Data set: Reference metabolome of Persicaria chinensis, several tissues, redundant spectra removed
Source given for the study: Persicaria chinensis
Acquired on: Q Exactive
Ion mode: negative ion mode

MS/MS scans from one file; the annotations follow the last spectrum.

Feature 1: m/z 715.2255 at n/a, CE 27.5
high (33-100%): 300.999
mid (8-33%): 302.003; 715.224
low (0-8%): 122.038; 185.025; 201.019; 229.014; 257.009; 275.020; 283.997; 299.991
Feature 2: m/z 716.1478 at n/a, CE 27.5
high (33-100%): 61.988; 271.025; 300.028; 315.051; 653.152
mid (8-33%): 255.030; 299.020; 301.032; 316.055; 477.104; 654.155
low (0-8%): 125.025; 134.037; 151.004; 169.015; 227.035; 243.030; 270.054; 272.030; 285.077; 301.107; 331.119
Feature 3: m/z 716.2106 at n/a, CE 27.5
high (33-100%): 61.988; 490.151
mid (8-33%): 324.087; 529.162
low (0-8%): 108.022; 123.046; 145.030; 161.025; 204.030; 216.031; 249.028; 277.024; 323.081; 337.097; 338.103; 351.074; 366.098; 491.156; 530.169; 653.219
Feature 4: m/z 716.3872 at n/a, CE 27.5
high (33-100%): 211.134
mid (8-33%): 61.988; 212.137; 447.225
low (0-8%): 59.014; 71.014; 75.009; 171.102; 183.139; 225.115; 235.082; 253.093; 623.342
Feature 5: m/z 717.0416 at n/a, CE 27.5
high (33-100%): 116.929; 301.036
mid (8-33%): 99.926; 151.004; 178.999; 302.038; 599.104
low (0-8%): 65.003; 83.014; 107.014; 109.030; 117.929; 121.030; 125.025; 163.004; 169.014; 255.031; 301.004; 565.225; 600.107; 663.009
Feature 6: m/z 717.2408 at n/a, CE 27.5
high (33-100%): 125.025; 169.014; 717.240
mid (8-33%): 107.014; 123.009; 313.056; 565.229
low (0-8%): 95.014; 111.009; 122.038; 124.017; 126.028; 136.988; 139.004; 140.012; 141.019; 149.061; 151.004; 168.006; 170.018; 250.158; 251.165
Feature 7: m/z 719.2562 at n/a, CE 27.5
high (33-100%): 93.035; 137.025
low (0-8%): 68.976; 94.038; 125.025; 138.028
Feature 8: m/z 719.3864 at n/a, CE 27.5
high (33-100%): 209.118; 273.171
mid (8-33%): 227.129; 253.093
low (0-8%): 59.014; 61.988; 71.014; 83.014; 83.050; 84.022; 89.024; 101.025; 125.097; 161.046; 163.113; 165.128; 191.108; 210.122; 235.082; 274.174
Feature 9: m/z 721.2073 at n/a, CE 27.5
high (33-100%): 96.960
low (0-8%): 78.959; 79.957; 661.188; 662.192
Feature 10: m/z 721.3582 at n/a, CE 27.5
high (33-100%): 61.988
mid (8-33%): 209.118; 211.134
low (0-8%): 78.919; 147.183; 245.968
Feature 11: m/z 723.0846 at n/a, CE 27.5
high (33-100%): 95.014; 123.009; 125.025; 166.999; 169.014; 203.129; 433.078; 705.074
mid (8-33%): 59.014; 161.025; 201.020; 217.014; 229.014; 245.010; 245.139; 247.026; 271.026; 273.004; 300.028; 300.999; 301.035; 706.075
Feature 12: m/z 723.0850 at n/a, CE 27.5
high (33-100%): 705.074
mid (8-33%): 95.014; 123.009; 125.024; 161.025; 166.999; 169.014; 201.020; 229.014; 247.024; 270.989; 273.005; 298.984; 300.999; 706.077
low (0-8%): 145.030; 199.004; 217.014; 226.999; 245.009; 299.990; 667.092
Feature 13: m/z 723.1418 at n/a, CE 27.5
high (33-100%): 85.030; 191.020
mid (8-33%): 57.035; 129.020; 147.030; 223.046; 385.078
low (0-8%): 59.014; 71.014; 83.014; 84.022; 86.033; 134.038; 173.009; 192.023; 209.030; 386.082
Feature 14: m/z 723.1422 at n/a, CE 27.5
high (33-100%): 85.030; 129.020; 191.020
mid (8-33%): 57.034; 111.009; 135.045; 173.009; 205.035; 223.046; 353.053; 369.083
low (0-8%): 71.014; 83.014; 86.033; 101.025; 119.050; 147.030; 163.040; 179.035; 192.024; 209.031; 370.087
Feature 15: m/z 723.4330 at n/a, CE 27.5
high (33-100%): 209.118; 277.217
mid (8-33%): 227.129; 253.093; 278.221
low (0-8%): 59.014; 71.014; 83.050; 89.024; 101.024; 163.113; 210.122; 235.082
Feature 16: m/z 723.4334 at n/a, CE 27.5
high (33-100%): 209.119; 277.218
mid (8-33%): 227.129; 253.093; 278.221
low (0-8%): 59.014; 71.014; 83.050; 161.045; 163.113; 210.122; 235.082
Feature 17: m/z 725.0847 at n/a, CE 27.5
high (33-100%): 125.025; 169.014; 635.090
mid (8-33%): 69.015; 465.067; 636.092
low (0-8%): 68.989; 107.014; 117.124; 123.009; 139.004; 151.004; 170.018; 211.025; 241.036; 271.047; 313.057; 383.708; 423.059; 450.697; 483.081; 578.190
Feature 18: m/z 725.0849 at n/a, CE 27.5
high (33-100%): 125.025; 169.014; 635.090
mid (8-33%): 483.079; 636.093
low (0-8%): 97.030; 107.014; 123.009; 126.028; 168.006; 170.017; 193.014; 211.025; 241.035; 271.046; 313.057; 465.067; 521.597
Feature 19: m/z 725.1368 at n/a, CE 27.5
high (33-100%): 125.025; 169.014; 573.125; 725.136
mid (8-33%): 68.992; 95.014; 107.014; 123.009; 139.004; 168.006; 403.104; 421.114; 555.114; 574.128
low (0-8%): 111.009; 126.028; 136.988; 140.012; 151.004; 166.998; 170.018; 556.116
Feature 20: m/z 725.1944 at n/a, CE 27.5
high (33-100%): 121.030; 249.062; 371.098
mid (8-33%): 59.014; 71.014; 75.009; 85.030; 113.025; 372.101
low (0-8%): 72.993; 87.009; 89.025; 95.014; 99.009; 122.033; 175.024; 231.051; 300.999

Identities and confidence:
1 (715.2255): Unknown.
2 (716.1478): Not annotated.
3 (716.2106): Not annotated.
4 (716.3872): No confident match or formula.
5 (717.0416): No annotation.
6 (717.2408): C35H41O16-; most likely C35H42O16 as [M-H]-. No structure assigned. Confidence 0.84.
Peak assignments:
  111.009: C5H3O3-
  122.038: C7H6O2-•
  125.025: C6H5O3-
  168.006: C7H4O5-•
  169.014: C7H5O5-
  251.165: C15H23O3-
  313.056: C13H13O9-
  565.229: C28H37O12- (C7H4O4 lost)
  717.240: C35H41O16- (precursor)
7 (719.2562): C35H43O16-; most likely C35H44O16 as [M-H]-. No structure assigned.
Peak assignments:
  93.035: C6H5O-
  137.025: C7H5O3-
8 (719.3864): Not annotated.
9 (721.2073): No confident match or formula.
10 (721.3582): Not annotated.
11 (723.0846): C33H23O19-; most likely C33H24O19 as [M-H]-. No structure assigned. Confidence 0.91.
Peak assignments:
  59.014: C2H3O2-
  95.014: C5H3O2-
  125.025: C6H5O3-
  161.025: C9H5O3-
  169.014: C7H5O5-
  247.026: C12H7O6-
  300.028: C15H8O7-•
  301.035: C15H9O7-
  705.074: C33H21O18- (H2O lost)
12 (723.0850): C33H23O19-; most likely C33H24O19 as [M-H]-. No structure assigned.
Peak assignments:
  95.014: C5H3O2-
  125.024: C6H5O3-
  145.030: C9H5O2-
  161.025: C9H5O3-
  169.014: C7H5O5-
  705.074: C33H21O18- (H2O lost)
13 (723.1418): C31H31O20-; most likely C31H32O20 as [M-H]-. No structure assigned.
Peak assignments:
  57.035: C3H5O-
  59.014: C2H3O2-
  85.030: C4H5O2-
  129.020: C5H5O4-
  147.030: C5H7O5-
  191.020: C6H7O7-
  209.030: C6H9O8-
  223.046: C7H11O8-
  385.078: C16H17O11-
14 (723.1422): Best ion formula, uncertain: C31H31O20-. Confidence 0.85.
Peak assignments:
  57.034: C3H5O-
  83.014: C4H3O2-
  85.030: C4H5O2-
  111.009: C5H3O3-
  129.020: C5H5O4-
  135.045: C8H7O2-
  147.030: C5H7O5-
  173.009: C6H5O6-
  179.035: C9H7O4-
  191.020: C6H7O7-
  205.035: C7H9O7-
  209.031: C6H9O8-
  223.046: C7H11O8-
  353.053: C15H13O10-
  369.083: C16H17O10-
15 (723.4330): Unknown.
16 (723.4334): Unknown.
17 (725.0847): C29H25O22-; most likely C28H24O20 as [M+HCOO]-. No structure assigned. Class: Tannins.
Peak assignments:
  125.025: C6H5O3-
  169.014: C7H5O5-
  211.025: C9H7O6-
  313.057: C13H13O9-
  465.067: C20H17O13-
  635.090: C27H23O18- (C2H2O4 lost)
18 (725.0849): C29H25O22-; most likely C28H24O20 as [M+HCOO]-. No structure assigned. Class: Tannins. Confidence 0.94.
Peak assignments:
  125.025: C6H5O3-
  169.014: C7H5O5-
  211.025: C9H7O6-
  241.035: C10H9O7-
  271.046: C11H11O8-
  313.057: C13H13O9-
  465.067: C20H17O13-
  483.079: C20H19O14-
  635.090: C27H23O18- (C2H2O4 lost)
19 (725.1368): Ion formula C34H29O18-; adduct and structure open.
Peak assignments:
  95.014: C5H3O2-
  111.009: C5H3O3-
  125.025: C6H5O3-
  168.006: C7H4O5-•
  169.014: C7H5O5-
  403.104: C20H19O9-
  421.114: C20H21O10-
  555.114: C27H23O13- (C7H6O5 lost)
  573.125: C27H25O14- (C7H4O4 lost)
  725.136: C34H29O18- (precursor)
20 (725.1944): Best ion formula, uncertain: C32H37O19-.
Peak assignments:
  59.014: C2H3O2-
  71.014: C3H3O2-
  75.009: C2H3O3-
  85.030: C4H5O2-
  99.009: C4H3O3-
  113.025: C5H5O3-
  121.030: C7H5O2-
  231.051: C9H11O7-
  249.062: C9H13O8-
  371.098: C16H19O10-
